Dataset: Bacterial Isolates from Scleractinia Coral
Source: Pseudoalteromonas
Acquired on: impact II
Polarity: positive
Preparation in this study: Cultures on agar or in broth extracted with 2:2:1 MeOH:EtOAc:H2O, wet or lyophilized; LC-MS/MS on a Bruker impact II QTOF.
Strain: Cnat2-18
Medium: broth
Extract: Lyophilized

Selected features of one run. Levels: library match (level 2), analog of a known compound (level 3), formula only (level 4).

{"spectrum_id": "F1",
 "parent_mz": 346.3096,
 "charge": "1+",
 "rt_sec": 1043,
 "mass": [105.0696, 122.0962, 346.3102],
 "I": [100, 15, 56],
 "annotation": ["C8H9+", "C8H12N+", "precursor"]}
Interpretation: Ion C23H40NO+, likely [M+H]+ of C23H39NO; structure open. Class: Fatty Acyls. (p = 1.00)

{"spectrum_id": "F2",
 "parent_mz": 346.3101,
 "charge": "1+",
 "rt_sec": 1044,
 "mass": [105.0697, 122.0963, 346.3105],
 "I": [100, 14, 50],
 "annotation": ["C8H9+", "C8H12N+", "precursor"]}
Interpretation: Ion C23H40NO+, likely [M+H]+ of C23H39NO; structure open. Class: Fatty Acyls. (p = 1.00)

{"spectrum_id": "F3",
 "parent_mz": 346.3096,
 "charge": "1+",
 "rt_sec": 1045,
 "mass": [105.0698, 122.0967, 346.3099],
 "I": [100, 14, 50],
 "annotation": ["C8H9+", "C8H12N+", "precursor"]}
Interpretation: Ion C23H40NO+, likely [M+H]+ of C23H39NO; structure open. Class: Fatty Acyls. (p = 1.00)

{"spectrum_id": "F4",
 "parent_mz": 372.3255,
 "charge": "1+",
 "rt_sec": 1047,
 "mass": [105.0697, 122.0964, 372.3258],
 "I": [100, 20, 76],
 "annotation": ["C8H9+", "C8H12N+", "precursor"]}
Interpretation: Ion C25H42NO+, likely [M+H]+ of C25H41NO; structure open. Class: Benzene and substituted derivatives. (p = 0.97)

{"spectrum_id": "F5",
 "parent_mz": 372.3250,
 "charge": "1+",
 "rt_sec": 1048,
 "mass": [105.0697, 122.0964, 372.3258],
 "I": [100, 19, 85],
 "annotation": ["C8H9+", "C8H12N+", "precursor"]}
Interpretation: Ion C25H42NO+, likely [M+H]+ of C25H41NO; structure open. Class: Benzene and substituted derivatives. (p = 0.97)

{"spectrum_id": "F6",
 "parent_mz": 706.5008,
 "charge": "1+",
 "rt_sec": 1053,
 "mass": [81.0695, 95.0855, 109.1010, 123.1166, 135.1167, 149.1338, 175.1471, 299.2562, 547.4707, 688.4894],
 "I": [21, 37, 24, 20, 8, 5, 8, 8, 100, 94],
 "annotation": ["C6H9+", "C7H11+", "C8H13+", "C9H15+", "C10H15+", "", "C13H19+", "", "C35H63O4+", "C37H71NO8P+ (H2O lost)"]}
Interpretation: Formula C37H72NO9P ([M+H]+), rings plus double bonds: 3. No structure assigned.

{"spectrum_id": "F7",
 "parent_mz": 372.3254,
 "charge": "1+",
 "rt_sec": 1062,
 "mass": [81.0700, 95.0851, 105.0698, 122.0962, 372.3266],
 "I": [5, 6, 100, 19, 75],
 "annotation": ["C6H9+", "C7H11+", "C8H9+", "C8H12N+", "precursor"]}
Interpretation: Ion C25H42NO+, likely [M+H]+ of C25H41NO; structure open. Class: Benzene and substituted derivatives. (p = 0.96)

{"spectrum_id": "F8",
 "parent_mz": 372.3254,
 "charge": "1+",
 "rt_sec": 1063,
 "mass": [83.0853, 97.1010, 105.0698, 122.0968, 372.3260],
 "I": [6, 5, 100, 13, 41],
 "annotation": ["C6H11+", "C7H13+", "C8H9+", "C8H12N+", "precursor"]}
Interpretation: Ion C25H42NO+, likely [M+H]+ of C25H41NO; structure open. Class: Benzene and substituted derivatives. (p = 0.96)

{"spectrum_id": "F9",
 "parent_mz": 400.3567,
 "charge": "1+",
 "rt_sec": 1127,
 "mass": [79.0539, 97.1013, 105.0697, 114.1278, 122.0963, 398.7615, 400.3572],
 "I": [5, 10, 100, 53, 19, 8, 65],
 "annotation": ["C6H7+", "C7H13+", "C8H9+", "C7H16N+", "C8H12N+", "", "precursor"]}
Interpretation: Ion C27H46NO+, likely [M+H]+ of C27H45NO; structure open. (p = 0.75)

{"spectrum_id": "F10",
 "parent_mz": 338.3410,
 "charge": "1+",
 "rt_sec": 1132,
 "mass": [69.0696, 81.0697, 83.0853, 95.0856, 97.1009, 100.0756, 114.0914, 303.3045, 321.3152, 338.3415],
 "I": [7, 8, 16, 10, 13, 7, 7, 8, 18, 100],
 "annotation": ["C5H9+", "C6H9+", "C6H11+", "C7H11+", "C7H13+", "C5H10NO+", "C6H12NO+", "C22H39+ (H2O + NH3 lost)", "C22H41O+ (NH3 lost)", "precursor"]}
Interpretation: Tentative: FA 22:1 amide (C22H43NO, [M+H]+). Double-bond position and branching are not determined. Compound class: fatty acid amide.

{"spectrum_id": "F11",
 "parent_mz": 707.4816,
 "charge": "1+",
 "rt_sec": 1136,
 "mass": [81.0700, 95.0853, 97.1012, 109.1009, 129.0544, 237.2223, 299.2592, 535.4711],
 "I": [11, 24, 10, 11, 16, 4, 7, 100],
 "annotation": ["C6H9+", "C7H11+", "C7H13+", "C8H13+", "C6H9O3+", "", "", "C34H63O4+"]}
Interpretation: Ion C37H72O10P+, likely [M+H]+ of C37H71O10P; structure open. Class: Glycerophospholipids. (p = 0.97)

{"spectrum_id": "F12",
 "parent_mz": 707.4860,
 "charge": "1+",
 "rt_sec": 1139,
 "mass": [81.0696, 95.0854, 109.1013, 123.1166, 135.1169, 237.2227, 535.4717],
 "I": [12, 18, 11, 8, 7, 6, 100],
 "annotation": ["C6H9+", "C7H11+", "C8H13+", "C9H15+", "C10H15+", "", "C34H63O4+"]}
Interpretation: Ion C37H72O10P+, likely [M+H]+ of C37H71O10P; structure open. Class: Glycerophospholipids. (p = 0.98)

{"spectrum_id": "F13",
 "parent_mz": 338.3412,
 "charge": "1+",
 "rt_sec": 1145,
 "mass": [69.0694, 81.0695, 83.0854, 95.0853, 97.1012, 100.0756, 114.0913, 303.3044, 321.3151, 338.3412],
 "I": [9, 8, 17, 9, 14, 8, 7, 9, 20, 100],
 "annotation": ["C5H9+", "C6H9+", "C6H11+", "C7H11+", "C7H13+", "C5H10NO+", "C6H12NO+", "C22H39+ (H2O + NH3 lost)", "C22H41O+ (NH3 lost)", "precursor"]}
Interpretation: Level 3: C22H43NO | [M+H]+ | FA 22:1 amide or isomer. Class: fatty acid amide.

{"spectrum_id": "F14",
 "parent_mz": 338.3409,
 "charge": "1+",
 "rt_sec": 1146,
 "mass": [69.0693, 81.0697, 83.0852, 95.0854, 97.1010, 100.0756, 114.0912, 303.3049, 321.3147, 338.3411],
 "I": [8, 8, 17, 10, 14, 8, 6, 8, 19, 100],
 "annotation": ["C5H9+", "C6H9+", "C6H11+", "C7H11+", "C7H13+", "C5H10NO+", "C6H12NO+", "C22H39+ (H2O + NH3 lost)", "C22H41O+ (NH3 lost)", "precursor"]}
Interpretation: Tentative: FA 22:1 amide (C22H43NO, [M+H]+). Belongs to fatty acid amide.

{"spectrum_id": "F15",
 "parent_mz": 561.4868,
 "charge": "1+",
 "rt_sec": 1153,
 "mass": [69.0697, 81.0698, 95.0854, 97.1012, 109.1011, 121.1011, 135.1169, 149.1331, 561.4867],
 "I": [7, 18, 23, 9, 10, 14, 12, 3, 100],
 "annotation": ["C5H9+", "C6H9+", "C7H11+", "C7H13+", "C8H13+", "C9H13+", "C10H15+", "C11H17+", "precursor"]}
Interpretation: Ion formula C36H65O4+; adduct and structure open. (p = 0.99)

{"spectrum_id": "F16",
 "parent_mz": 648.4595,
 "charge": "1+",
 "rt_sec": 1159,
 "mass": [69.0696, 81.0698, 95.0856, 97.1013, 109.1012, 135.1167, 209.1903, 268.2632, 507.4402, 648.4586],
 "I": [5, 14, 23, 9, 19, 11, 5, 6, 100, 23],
 "annotation": ["C5H9+", "C6H9+", "C7H11+", "C7H13+", "C8H13+", "C10H15+", "C14H25O+", "C17H34NO+", "C32H59O4+", "precursor"]}
Interpretation: phosphatidylethanolamine; PE 29:1; C34H66NO8P; [M+H]+.

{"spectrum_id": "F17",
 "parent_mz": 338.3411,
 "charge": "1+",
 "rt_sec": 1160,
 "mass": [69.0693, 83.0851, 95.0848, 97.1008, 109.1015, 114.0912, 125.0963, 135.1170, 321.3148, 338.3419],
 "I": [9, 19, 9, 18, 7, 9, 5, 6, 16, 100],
 "annotation": ["C5H9+", "C6H11+", "C7H11+", "C7H13+", "C8H13+", "C6H12NO+", "", "C10H15+", "C22H41O+ (NH3 lost)", "precursor"]}
Interpretation: C22H43NO, [M+H]+: FA 22:1 amide or an isomer (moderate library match). Compound class: fatty acid amide.

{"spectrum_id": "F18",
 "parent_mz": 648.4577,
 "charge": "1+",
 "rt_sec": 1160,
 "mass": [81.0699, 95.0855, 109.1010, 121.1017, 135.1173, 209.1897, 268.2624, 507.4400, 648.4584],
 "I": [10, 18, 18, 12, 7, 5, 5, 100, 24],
 "annotation": ["C6H9+", "C7H11+", "C8H13+", "C9H13+", "C10H15+", "C14H25O+", "C17H34NO+", "C32H59O4+", "precursor"]}
Interpretation: phosphatidylethanolamine; PE 29:1; C34H66NO8P; [M+H]+.

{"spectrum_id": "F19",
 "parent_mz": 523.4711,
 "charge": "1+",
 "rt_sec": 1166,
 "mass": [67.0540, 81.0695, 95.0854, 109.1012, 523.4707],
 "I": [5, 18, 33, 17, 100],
 "annotation": ["C5H7+", "C6H9+", "C7H11+", "C8H13+", "precursor"]}
Interpretation: Ion formula C33H63O4+; adduct and structure open. Class: Glycerolipids. (p = 0.90)

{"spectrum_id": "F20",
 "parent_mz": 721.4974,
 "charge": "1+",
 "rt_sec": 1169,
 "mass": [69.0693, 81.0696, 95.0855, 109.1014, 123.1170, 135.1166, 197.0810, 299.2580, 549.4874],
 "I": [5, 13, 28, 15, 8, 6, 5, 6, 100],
 "annotation": ["C5H9+", "C6H9+", "C7H11+", "C8H13+", "C9H15+", "C10H15+", "C10H13O4+", "C18H35O3+", "C35H65O4+"]}
Interpretation: Ion C38H74O10P+, likely [M+H]+ of C38H73O10P; structure open. Class: Glycerophospholipids. (p = 0.97)

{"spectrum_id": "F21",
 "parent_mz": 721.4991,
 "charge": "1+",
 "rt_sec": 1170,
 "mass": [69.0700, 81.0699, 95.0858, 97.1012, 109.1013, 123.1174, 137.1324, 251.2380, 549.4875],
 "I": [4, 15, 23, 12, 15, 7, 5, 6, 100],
 "annotation": ["C5H9+", "C6H9+", "C7H11+", "C7H13+", "C8H13+", "C9H15+", "C10H17+", "", "C35H65O4+"]}
Interpretation: Ion C38H74O10P+, likely [M+H]+ of C38H73O10P; structure open. Class: Glycerophospholipids. (p = 0.96)

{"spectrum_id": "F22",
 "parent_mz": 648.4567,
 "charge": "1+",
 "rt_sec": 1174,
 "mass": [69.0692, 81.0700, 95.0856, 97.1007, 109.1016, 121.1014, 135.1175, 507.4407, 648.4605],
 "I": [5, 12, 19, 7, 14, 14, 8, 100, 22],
 "annotation": ["C5H9+", "C6H9+", "C7H11+", "C7H13+", "C8H13+", "C9H13+", "C10H15+", "C32H59O4+", "precursor"]}
Interpretation: [M+H]+ of PE 29:1, C34H66NO8P (rule-based lipid annotation).

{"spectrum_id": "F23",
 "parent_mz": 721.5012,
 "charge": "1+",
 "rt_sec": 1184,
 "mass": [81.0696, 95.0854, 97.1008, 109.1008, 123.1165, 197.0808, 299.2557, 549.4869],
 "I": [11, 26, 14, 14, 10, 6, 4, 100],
 "annotation": ["C6H9+", "C7H11+", "C7H13+", "C8H13+", "C9H15+", "C10H13O4+", "", "C35H65O4+"]}
Interpretation: Ion C38H74O10P+, likely [M+H]+ of C38H73O10P; structure open. Class: Glycerophospholipids. (p = 0.96)

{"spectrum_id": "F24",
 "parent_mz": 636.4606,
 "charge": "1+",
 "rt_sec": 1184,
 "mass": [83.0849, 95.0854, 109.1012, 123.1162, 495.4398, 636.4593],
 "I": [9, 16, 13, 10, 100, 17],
 "annotation": ["C6H11+", "C7H11+", "C8H13+", "C9H15+", "C31H59O4+", "precursor"]}
Interpretation: [M+H]+ of PE 28:0, C33H66NO8P (rule-based lipid annotation).

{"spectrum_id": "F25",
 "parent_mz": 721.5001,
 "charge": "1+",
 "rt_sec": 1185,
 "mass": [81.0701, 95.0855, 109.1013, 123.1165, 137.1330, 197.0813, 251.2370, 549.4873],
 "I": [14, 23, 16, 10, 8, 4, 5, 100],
 "annotation": ["C6H9+", "C7H11+", "C8H13+", "C9H15+", "C10H17+", "C10H13O4+", "C17H31O+", "C35H65O4+"]}
Interpretation: Ion C38H74O10P+, likely [M+H]+ of C38H73O10P; structure open. Class: Glycerophospholipids. (p = 0.96)

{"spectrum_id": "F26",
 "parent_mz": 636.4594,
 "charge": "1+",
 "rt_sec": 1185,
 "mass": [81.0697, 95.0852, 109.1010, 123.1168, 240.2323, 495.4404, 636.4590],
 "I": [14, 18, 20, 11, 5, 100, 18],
 "annotation": ["C6H9+", "C7H11+", "C8H13+", "C9H15+", "C15H30NO+", "C31H59O4+", "precursor"]}
Interpretation: phosphatidylethanolamine; PE 28:0; C33H66NO8P; [M+H]+.

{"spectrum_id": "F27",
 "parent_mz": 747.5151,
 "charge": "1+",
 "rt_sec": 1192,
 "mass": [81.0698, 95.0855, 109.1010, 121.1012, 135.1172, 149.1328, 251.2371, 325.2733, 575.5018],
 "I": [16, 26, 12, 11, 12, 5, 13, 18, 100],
 "annotation": ["C6H9+", "C7H11+", "C8H13+", "C9H13+", "C10H15+", "C11H17+", "C17H31O+", "C20H37O3+", "C37H67O4+"]}
Interpretation: Tentative composition C40H76O10P+.

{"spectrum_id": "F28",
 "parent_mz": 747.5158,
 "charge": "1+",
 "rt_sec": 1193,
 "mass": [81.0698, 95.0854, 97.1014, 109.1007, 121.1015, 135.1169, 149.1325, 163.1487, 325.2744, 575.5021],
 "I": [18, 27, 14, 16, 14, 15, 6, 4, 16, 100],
 "annotation": ["C6H9+", "C7H11+", "C7H13+", "C8H13+", "C9H13+", "C10H15+", "C11H17+", "C12H19+", "C20H37O3+", "C37H67O4+"]}
Interpretation: Tentative composition C40H76O10P+.

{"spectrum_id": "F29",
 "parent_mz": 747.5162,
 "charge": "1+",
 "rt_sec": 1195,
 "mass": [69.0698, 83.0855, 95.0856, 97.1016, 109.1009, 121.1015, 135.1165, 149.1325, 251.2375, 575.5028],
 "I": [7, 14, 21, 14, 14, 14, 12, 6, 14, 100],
 "annotation": ["C5H9+", "C6H11+", "C7H11+", "C7H13+", "C8H13+", "C9H13+", "C10H15+", "C11H17+", "C17H31O+", "C37H67O4+"]}
Interpretation: Tentative composition C40H76O10P+.

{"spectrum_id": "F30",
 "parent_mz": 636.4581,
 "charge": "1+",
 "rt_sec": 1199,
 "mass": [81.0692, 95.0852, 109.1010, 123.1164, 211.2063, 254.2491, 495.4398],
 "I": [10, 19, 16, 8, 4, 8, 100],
 "annotation": ["C6H9+", "C7H11+", "C8H13+", "C9H15+", "C14H27O+", "", "C31H59O4+"]}
Interpretation: PE 28:0, C33H66NO8P, [M+H]+; phosphatidylethanolamine by its class-specific fragments.

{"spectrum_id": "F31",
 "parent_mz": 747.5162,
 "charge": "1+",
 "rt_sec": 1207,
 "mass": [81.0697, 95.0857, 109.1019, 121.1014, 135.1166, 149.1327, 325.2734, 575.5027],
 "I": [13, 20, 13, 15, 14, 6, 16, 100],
 "annotation": ["C6H9+", "C7H11+", "C8H13+", "C9H13+", "C10H15+", "C11H17+", "C20H37O3+", "C37H67O4+"]}
Interpretation: Tentative composition C40H76O10P+.

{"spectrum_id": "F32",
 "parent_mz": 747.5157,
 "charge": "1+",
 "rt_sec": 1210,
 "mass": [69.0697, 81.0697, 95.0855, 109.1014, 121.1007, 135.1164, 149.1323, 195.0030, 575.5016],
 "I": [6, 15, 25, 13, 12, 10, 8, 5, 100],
 "annotation": ["C5H9+", "C6H9+", "C7H11+", "C8H13+", "C9H13+", "C10H15+", "C11H17+", "", "C37H67O4+"]}
Interpretation: Tentative composition C40H76O10P+.

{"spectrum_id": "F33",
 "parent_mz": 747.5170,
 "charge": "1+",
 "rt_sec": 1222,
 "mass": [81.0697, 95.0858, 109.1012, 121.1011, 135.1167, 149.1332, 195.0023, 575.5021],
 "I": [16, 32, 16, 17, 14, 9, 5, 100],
 "annotation": ["C6H9+", "C7H11+", "C8H13+", "C9H13+", "C10H15+", "C11H17+", "", "C37H67O4+"]}
Interpretation: Tentative composition C40H76O10P+.

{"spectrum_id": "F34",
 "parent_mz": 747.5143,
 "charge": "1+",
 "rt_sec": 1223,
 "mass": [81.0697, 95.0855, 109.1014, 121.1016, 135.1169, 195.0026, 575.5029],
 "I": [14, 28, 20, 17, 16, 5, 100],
 "annotation": ["C6H9+", "C7H11+", "C8H13+", "C9H13+", "C10H15+", "", "C37H67O4+"]}
Interpretation: Tentative composition C40H76O10P+.

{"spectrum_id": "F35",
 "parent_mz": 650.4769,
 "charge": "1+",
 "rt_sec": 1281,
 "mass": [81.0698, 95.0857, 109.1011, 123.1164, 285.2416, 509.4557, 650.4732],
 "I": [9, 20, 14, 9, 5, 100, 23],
 "annotation": ["C6H9+", "C7H11+", "C8H13+", "C9H15+", "C17H33O3+", "C32H61O4+", "precursor"]}
Interpretation: Lipid: PE 29:0 (C34H68NO8P, [M+H]+).

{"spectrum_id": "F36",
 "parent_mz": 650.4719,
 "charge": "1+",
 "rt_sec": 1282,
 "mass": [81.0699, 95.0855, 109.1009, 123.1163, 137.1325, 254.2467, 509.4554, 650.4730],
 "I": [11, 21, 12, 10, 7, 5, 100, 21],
 "annotation": ["C6H9+", "C7H11+", "C8H13+", "C9H15+", "C10H17+", "", "C32H61O4+", "precursor"]}
Interpretation: [M+H]+ of PE 29:0, C34H68NO8P (rule-based lipid annotation).

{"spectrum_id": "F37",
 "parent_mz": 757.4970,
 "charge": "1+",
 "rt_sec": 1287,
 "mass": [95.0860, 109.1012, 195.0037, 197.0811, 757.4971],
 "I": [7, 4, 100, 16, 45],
 "annotation": ["C7H11+", "C8H13+", "C3H9NaO6P+", "C10H13O4+", "precursor"]}
Interpretation: Ion C39H75NaO10P+, likely [M+Na]+ of C39H75O10P; structure open. Class: Glycerophospholipids. (p = 0.97)

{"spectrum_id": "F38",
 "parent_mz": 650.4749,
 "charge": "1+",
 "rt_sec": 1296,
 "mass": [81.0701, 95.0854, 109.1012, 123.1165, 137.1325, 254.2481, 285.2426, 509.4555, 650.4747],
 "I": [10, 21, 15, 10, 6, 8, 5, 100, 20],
 "annotation": ["C6H9+", "C7H11+", "C8H13+", "C9H15+", "C10H17+", "C16H32NO+", "C17H33O3+", "C32H61O4+", "precursor"]}
Interpretation: Fragments are those of a phosphatidylethanolamine. Mass fits PE 29:0, C34H68NO8P, as [M+H]+. Sum composition; the individual chains are not resolved.
